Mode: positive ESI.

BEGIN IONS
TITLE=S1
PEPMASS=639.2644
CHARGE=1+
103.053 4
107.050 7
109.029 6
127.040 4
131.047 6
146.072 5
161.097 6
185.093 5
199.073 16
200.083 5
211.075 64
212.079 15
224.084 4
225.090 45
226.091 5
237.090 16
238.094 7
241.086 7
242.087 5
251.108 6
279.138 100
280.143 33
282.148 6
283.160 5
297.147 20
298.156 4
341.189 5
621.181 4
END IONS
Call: Likely formula C31H42O14 ([M+H]+, ion C31H43O14+). Elutes at 183 s.
Annotated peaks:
m/z 107.050 C7H7O+
m/z 109.029 C6H5O2+
m/z 161.097 C11H13O+
m/z 211.075 C14H11O2+
m/z 225.090 C15H13O2+
m/z 237.090 C16H13O2+
m/z 241.086 C15H13O3+
m/z 251.108 C17H15O2+
m/z 279.138 C19H19O2+
m/z 297.147 C19H21O3+
m/z 341.189 C25H25O+

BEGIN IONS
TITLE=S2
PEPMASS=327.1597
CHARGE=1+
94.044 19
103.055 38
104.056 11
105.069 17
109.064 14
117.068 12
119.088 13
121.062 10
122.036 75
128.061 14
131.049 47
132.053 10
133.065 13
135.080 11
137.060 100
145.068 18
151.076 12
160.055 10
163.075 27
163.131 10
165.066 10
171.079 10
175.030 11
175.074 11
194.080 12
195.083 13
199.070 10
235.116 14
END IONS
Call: Likely formula C20H22O4 ([M+H]+, ion C20H23O4+). Elutes at 198 s.
Annotated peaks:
m/z 103.055 C8H7+
m/z 109.064 C7H9O+
m/z 122.036 C7H6O2+•
m/z 131.049 C9H7O+
m/z 133.065 C9H9O+
m/z 135.080 C9H11O+
m/z 137.060 C8H9O2+
m/z 151.076 C9H11O2+
m/z 163.075 C10H11O2+

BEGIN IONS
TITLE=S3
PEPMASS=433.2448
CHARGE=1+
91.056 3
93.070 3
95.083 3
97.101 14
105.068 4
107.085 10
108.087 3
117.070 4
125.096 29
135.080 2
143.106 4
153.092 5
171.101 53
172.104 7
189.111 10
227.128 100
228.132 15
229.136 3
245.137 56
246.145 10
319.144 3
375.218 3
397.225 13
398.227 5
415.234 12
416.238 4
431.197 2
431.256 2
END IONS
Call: Ion formula probably C21H37O9+. Elutes at 263 s.
Annotated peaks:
m/z 97.101 C7H13+
m/z 107.085 C8H11+
m/z 125.096 C8H13O+
m/z 143.106 C8H15O2+
m/z 171.101 C9H15O3+
m/z 189.111 C9H17O4+
m/z 227.128 C12H19O4+
m/z 245.137 C12H21O5+
m/z 415.234 C21H35O8+ (H2O lost)

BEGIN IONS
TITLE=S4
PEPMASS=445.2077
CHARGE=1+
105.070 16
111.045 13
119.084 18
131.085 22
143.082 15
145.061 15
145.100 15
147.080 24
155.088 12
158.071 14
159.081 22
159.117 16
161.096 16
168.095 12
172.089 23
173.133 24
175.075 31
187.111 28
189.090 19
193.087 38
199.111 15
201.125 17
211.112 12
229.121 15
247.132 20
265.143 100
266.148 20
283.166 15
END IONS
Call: [M+H]+ of C21H32O10; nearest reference CC(C=CC1(O)C2(C)COC1(C)CC(OC1OC(CO)C(O)C(O)C1O)C2)=CC(=O)O, or a close isomer. Class: Prenol lipids. Elutes at 172 s.
Annotated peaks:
m/z 105.070 C8H9+
m/z 111.045 C6H7O2+
m/z 119.084 C9H11+
m/z 131.085 C10H11+
m/z 145.100 C11H13+
m/z 147.080 C10H11O+
m/z 159.081 C11H11O+
m/z 159.117 C12H15+
m/z 161.096 C11H13O+
m/z 173.133 C13H17+
m/z 175.075 C11H11O2+
m/z 187.111 C13H15O+
m/z 189.090 C12H13O2+
m/z 193.087 C11H13O3+
m/z 199.111 C14H15O+
m/z 211.112 C15H15O+
m/z 229.121 C15H17O2+
m/z 247.132 C15H19O3+
m/z 265.143 C15H21O4+

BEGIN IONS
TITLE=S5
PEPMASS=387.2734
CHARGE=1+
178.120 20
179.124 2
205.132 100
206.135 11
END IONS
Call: The ion is C20H36N4NaO2+. Elutes at 214 s.
Annotated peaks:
m/z 178.120 C9H17NNaO+
m/z 205.132 C10H18N2NaO+

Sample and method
Species named by the depositors: Homo sapiens
Mass spectrometer: maXis
Preparation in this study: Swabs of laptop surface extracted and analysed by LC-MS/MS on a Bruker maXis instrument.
Study design: Swab samples were collected from a laptop surface and analysed by LC-MS/MS to profile surface chemistry.
Material: laptop surface swab
Setting: laptop surface
Title: laptop v3
